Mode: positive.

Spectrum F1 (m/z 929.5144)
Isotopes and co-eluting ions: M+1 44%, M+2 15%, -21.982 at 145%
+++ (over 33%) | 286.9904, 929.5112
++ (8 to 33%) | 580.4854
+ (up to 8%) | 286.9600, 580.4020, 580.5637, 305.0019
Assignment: No confident match or formula. Observed at 7.5 min. CE 25.

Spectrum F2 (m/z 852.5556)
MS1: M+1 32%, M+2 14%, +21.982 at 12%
+++ (over 33%) | 184.0736 [C5H15NO4P+]
++ (8 to 33%) | 580.5960, 580.6810
+ (up to 8%) | 86.0967 [C5H12N+], 852.5606 [precursor], 606.6118
Assignment: phosphatidylcholine; PC 42:11; C50H78NO8P; [M+H]+. Observed at 6.3 min. CE 25.

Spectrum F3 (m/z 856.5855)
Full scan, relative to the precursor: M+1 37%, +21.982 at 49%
+++ (over 33%) | 184.0736 [C5H15NO4P+]
+ (up to 8%) | 86.0971 [C5H12N+], 856.5845 [precursor]
Assignment: phosphatidylcholine; PC 42:9; C50H82NO8P; [M+H]+. Sum composition; the individual chains are not resolved. Observed at 7.6 min. CE 25.

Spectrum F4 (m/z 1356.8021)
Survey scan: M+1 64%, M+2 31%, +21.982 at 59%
+++ (over 33%) | 204.0869 [C8H14NO5+], 186.0762 [C8H12NO4+], 264.2686
++ (8 to 33%) | 520.5092, 274.0922, 126.0552 [C6H8NO2+], 144.0657 [C6H10NO3+], 138.0552 [C7H8NO2+], 366.1395, 292.1028
+ (up to 8%) | 682.5607, 168.0656 [C8H10NO3+], 502.4987, 282.2791, 252.2693, 84.0451, 1047.6936, 844.6088
Assignment: The ion is C65H118N3O26+. Class: Sphingolipids. Observed at 6.6 min. CE 25.

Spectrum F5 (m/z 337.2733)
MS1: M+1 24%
+++ (over 33%) | 337.2739 [precursor]
++ (8 to 33%) | 109.1022 [C8H13+], 95.0861 [C7H11+], 81.0705 [C6H9+], 145.1801
Assignment: The ion is C21H37O3+. Observed at 7.0 min. CE 25.
Chance of each structure for C21H36O3 [M+H]+: Pregnanetriol, CC(O)C1(O)CCC2C3CCC4CC(O)CCC4(C)C3CCC21C 34% | none of these 66%

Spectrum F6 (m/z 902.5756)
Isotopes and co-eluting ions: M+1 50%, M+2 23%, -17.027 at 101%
+++ (over 33%) | 625.5200 [C34H74O7P+], 339.2891
++ (8 to 33%) | 81.0706 [C6H9+], 95.0867 [C7H11+]
+ (up to 8%) | 83.0863 [C6H11+], 203.1795 [C15H23+], 504.0866, 97.1012 [C7H13+], 286.9273, 450.4502, 592.4429, 121.1016 [C9H13+], 381.3990, 780.4929, 288.9992, 441.9674, 724.2704, 91.0547 [C7H7+], 184.9636, 179.0328
Assignment: Fragments are those of a phosphatidylinositol. Mass fits PI 38:5, C47H81O13P, as [M+NH4]+. Observed at 7.3 min. CE 25.

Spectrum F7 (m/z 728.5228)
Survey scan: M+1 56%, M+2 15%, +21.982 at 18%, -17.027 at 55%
+++ (over 33%) | 184.0735 [C5H15NO4P+]
+ (up to 8%) | 86.0972 [C5H12N+], 456.2154
Assignment: Lipid: PC 32:3 (C40H74NO8P, [M+H]+). Observed at 6.6 min. CE 25.

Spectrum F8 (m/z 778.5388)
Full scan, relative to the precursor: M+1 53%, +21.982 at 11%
+++ (over 33%) | 184.0735 [C5H15NO4P+]
+ (up to 8%) | 86.0972 [C5H12N+], 125.0001
Assignment: Lipid: PC 36:6 (C44H76NO8P, [M+H]+). Observed at 6.9 min. CE 25.

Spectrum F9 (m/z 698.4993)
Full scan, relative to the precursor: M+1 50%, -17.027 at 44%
+++ (over 33%) | 119.0859 [C9H11+]
+ (up to 8%) | 129.0548, 91.0548, 133.0653
Assignment: Ion formula probably C42H68NO7+. Observed at 7.7 min. CE 25.

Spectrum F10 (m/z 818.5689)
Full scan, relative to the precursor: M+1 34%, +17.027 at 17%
+++ (over 33%) | 184.0734 [C5H15NO4P+]
++ (8 to 33%) | 162.9560, 86.0971 [C5H12N+], 759.4358
+ (up to 8%) | 124.9996
Assignment: The ion is C47H81NO8P+. Class: Glycerophospholipids. Observed at 7.6 min. CE 25.

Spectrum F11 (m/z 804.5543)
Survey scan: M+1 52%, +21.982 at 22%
+++ (over 33%) | 184.0735 [C5H15NO4P+]
+ (up to 8%) | 86.0970 [C5H12N+], 804.5511 [precursor]
Assignment: Likely formula C46H78NO8P ([M+H]+, ion C46H79NO8P+). Class: Glycerophospholipids. Observed at 7.1 min. CE 25.

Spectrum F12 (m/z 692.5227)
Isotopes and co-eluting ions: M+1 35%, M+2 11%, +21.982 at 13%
+++ (over 33%) | 184.0735 [C5H15NO4P+]
+ (up to 8%) | 86.0971, 692.5219 [precursor], 125.0000
Assignment: Lipid PC 29:0 (C37H74NO8P, [M+H]+); chains and positions are not fixed. Observed at 7.7 min. CE 25.

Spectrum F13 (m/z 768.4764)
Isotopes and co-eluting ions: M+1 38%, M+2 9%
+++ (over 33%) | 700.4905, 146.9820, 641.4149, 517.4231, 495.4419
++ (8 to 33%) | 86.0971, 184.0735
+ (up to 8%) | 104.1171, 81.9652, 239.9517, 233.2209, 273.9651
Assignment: No annotation. Observed at 7.0 min. CE 25.

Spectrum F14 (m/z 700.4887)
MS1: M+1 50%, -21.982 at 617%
+++ (over 33%) | 146.9820 [C2H5NaO4P+], 517.4230
++ (8 to 33%) | 641.4150, 700.4903 [precursor], 495.4417 [C29H60NaO4+], 86.0972 [C5H12N+]
+ (up to 8%) | 184.0737, 211.2059 [C14H27O+], 413.2063, 641.3163, 95.0863
Assignment: The ion is C36H72NNaO8P+. Class: Glycerophospholipids. Observed at 7.1 min. CE 25.

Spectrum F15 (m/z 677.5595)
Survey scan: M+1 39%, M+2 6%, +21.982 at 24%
+++ (over 33%) | 184.0735 [C5H15NO4P+]
+ (up to 8%) | 86.0970
Assignment: Likely formula C37H77N2O6P ([M+H]+, ion C37H78N2O6P+). Class: Sphingolipids. Observed at 7.4 min. CE 25.

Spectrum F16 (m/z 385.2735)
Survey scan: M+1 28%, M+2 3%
+++ (over 33%) | 385.2743 [precursor], 93.0706 [C7H9+], 81.0707 [C6H9+], 91.0548 [C7H7+], 119.0857 [C9H11+], 95.0861 [C7H11+], 79.0550 [C6H7+], 133.1013 [C10H13+], 131.0858 [C10H11+], 105.0705 [C8H9+]
++ (8 to 33%) | 107.0860 [C8H11+], 121.1013 [C9H13+], 266.8942, 117.0705 [C9H9+], 145.1009, 159.1156, 111.1179 [C8H15+], 213.7900, 109.0644 [C7H9O+], 129.0690
Assignment: The ion is C25H37O3+. Observed at 6.6 min. CE 25.

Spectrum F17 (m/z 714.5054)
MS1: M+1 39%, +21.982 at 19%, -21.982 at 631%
+++ (over 33%) | 146.9819 [C2H5NaO4P+], 531.4404 [C32H60NaO4+], 714.5014 [precursor], 86.0971 [C5H12N+]
++ (8 to 33%) | 509.4586 [C32H61O4+], 655.4304, 184.0735
+ (up to 8%) | 95.0862 [C7H11+]
Assignment: Likely formula C37H74NO8P ([M+Na]+, ion C37H74NNaO8P+). Class: Glycerophospholipids. Observed at 7.6 min. CE 25.

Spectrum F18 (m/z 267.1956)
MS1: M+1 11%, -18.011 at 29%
+++ (over 33%) | 267.1964 [precursor], 121.1011 [C9H13+], 249.1848, 95.0859 [C7H11+], 109.1019 [C8H13+], 94.9056, 81.0707 [C6H9+]
++ (8 to 33%) | 178.9536
Assignment: The ion is C16H27O3+. Observed at 6.3 min. CE 25.
Chance of each structure for C16H26O3 [M+H]+: CC12CCCC3COC4(CC(C)(C)C(O)(CC1)O4)C32 4% | COC(=O)C1=CCC(C(C)(O)CCC=C(C)C)CC1 4% | CC(CO)C1CCC(C)C2CCC3(C)C=CC12OO3 3% | none of these 89%

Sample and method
Source: Homo sapiens
Mass spectrometer: Thermo Q Exactive Orbitrap
Material: renal cancer cells
Genotype: STBD1 knockdown (shSTBD1)
Extract: methanol-chloroform lipid extraction
Method: positive ion mode
Strain: RCC4
Medium: DMEM with 10% fetal bovine serum
Title: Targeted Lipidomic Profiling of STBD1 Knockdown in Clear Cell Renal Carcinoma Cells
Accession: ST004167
